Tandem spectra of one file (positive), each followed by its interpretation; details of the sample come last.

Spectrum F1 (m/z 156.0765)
83.0605: 5 [C4H7N2+]; 88.0393: 24 [C3H6NO2+]; 95.0603: 5 [C5H7N2+];
110.0713: 100 [C5H8N3+]; 112.0505: 8 [C4H6N3O+]; 132.0198: 5;
133.0163: 10; 133.0342: 6; 138.0548: 5;
156.0767: 27 [C6H10N3O2+ precursor]
-> Ion C6H10N3O2+, likely [M+H]+ of C6H9N3O2; structure open. Retention time: 0.4 min.
Possible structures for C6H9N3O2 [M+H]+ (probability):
3-(1-Pyrazolyl)-alanine, NC(Cn1cccn1)C(=O)O 24%
histidine, NC(Cc1c[nH]cn1)C(=O)O 8%
other 68%

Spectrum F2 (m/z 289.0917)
85.0284: 5 [C4H5O2+]; 111.0441: 7 [C6H7O2+]; 127.0388: 100 [C6H7O3+];
155.0337: 16 [C7H7O4+]; 183.0286: 16 [C8H7O5+]; 227.0544: 8 [C10H11O6+];
289.0909: 11 [C12H17O8+ precursor]
-> Ion formula C12H17O8+; adduct and structure open. Retention time: 0.5 min.

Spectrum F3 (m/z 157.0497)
83.0493: 6 [C5H7O+]; 97.0284: 100 [C5H5O2+]; 97.0648: 15;
111.0440: 11 [C6H7O2+]; 111.0805: 8; 139.0389: 6 [C7H7O3+];
139.0753: 7; 157.0496: 26 [C7H9O4+ precursor]
-> Ion C7H9O4+, likely [M+H]+ of C7H8O4; structure open. Retention time: 0.6 min.

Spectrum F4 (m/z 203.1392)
81.0699: 8 [C6H9+]; 86.0601: 9 [C4H8NO+]; 86.0965: 100 [C5H12N+];
87.0444: 8 [C4H7O2+]; 96.0444: 17 [C5H6NO+]; 99.0441: 19 [C5H7O2+];
113.0710: 29 [C5H9N2O+]; 121.0644: 7 [C8H9O+]; 125.0594: 12 [C7H9O2+];
132.1019: 100 [C6H14NO2+]; 142.0864: 11 [C7H12NO2+]; 157.1001: 7;
157.1335: 20 [C8H17N2O+]; 168.0736: 13
-> Ion C9H19N2O3+, likely [M+H]+ of C9H18N2O3; structure open. Likely class: Carboxylic acids and derivatives. Retention time: 0.7 min.
Possible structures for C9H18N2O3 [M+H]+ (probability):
Ala-Ile, CCC(C)C(NC(=O)C(C)N)C(=O)O 22%
Ala-Leu, CC(C)CC(NC(=O)C(C)N)C(=O)O 17%
other 61%

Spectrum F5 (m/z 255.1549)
79.0544: 55 [C6H7+]; 91.0539: 63 [C7H7+]; 93.0698: 61 [C7H9+];
95.0491: 100 [C6H7O+]; 97.0643: 55 [C6H9O+]; 99.0437: 64 [C5H7O2+];
109.0648: 87 [C7H9O+]; 139.0506: 59 [C6H7N2O2+]; 149.0597: 59;
163.0753: 82; 167.0706: 74; 191.0686: 71;
195.0641: 93; 237.0745: 69
-> Ion formula C9H23N2O6+; adduct and structure open. Another ion of the same compound would help confirm this. Retention time: 0.7 min.

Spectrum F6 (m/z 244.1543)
83.0492: 10 [C5H7O+]; 85.0285: 100 [C4H5O2+]; 141.0502: 6;
182.0538: 5; 185.0809: 19 [C9H13O4+]; 244.1542: 24 [C12H22NO4+ precursor]
-> [M+H]+ of CAR 5:1, C12H21NO4 (rule-based lipid annotation). Retention time: 1.2 min.

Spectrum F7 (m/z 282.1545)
88.0393: 100 [C3H6NO2+]; 89.0597: 82 [C4H9O2+]; 133.0858: 43 [C6H13O3+];
239.1488: 36 [C10H23O6+]
-> Ion formula C11H24NO7+; adduct and structure open. Retention time: 1.4 min.

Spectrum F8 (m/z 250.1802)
91.0542: 84 [C7H7+]; 158.1176: 37 [C8H16NO2+]; 250.1801: 100 [C15H24NO2+ precursor]
-> Ion C15H24NO2+, likely [M]+ of C15H24NO2; structure open. Retention time: 2.2 min.
Possible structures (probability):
C[N+](C)(CCCCCC(=O)O)Cc1ccccc1 as [M]+ (in silico) 21%
8-(benzylamino)octanoic acid, O=C(O)CCCCCCCNCc1ccccc1 as [M+H]+ 3%
other 76%

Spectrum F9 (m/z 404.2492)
87.0441: 100 [C4H7O2+]; 89.0597: 17 [C4H9O2+]; 113.0596: 10 [C6H9O2+];
131.0702: 12 [C6H11O3+]; 133.0858: 9 [C6H13O3+]; 175.0965: 7 [C8H15O4+];
351.2023: 4 [C16H31O8+]
-> Ion formula C16H38NO10+; adduct and structure open. Another ion of the same compound would help confirm this. Retention time: 2.3 min.

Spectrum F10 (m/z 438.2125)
86.0965: 4; 89.0599: 7 [C4H9O2+]; 147.0443: 13 [C9H7O2+];
159.0807: 6 [C11H11O+]; 182.1174: 27 [C10H16NO2+]; 184.0734: 22 [C9H12O4+•];
187.0751: 9 [C12H11O2+]; 189.0909: 5 [C12H13O2+]; 193.0857: 7 [C11H13O3+];
194.0894: 7; 200.1280: 42 [C10H18NO3+]; 204.1020: 10 [C12H14NO2+];
211.0971: 4 [C11H15O4+]; 249.1122: 100 [C14H17O4+]
-> Ion formula C22H32NO8+; adduct and structure open. Retention time: 2.9 min.

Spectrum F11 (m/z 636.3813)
87.0442: 18 [C4H7O2+]; 89.0598: 100 [C4H9O2+]; 90.0631: 6;
103.0390: 5 [C4H7O3+]; 103.0753: 5 [C5H11O2+]; 117.0546: 4 [C5H9O3+];
131.0700: 5 [C6H11O3+]; 133.0859: 48 [C6H13O3+]; 134.0895: 5;
177.1120: 9 [C8H17O4+]
-> Ion C27H58NO15+, likely [M+NH4]+ of C27H54O15; structure open. Retention time: 3.2 min.
Possible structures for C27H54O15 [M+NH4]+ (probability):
O=C(O)CCOCCOCCOCCOCCOCCOCCOCCOCCOCCOCCOCCOCCO 18%
COC(=O)COCCOCCOCCOCCOCCOCCOCCOCCOCCOCCOCCOCCO 13%
O=COCCOCCOCCOCCOCCOCCOCCOCCOCCOCCOCCOCCOCCO (in silico) 5%
other 64%

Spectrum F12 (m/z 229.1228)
105.0700: 9 [C8H9+]; 109.1012: 16 [C8H13+]; 129.0699: 9 [C10H9+];
131.0856: 10 [C10H11+]; 141.0698: 10 [C11H9+]; 143.0855: 22 [C11H11+];
155.0855: 22 [C12H11+]; 157.1013: 18 [C12H13+]; 168.0934: 22 [C13H12+•];
183.1169: 100 [C14H15+]; 185.1323: 8 [C14H17+]; 201.1272: 16 [C14H17O+];
211.1118: 26 [C15H15O+]; 229.1226: 82 [C15H17O2+ precursor]
-> Ion formula C15H17O2+; adduct and structure open. Retention time: 3.8 min.

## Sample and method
Study organism: Homo sapiens
MS platform: Q Exactive
Extract: ethanol
Setting: house
Material: surface swab
Data set: Homechem LCMS data
Keywords: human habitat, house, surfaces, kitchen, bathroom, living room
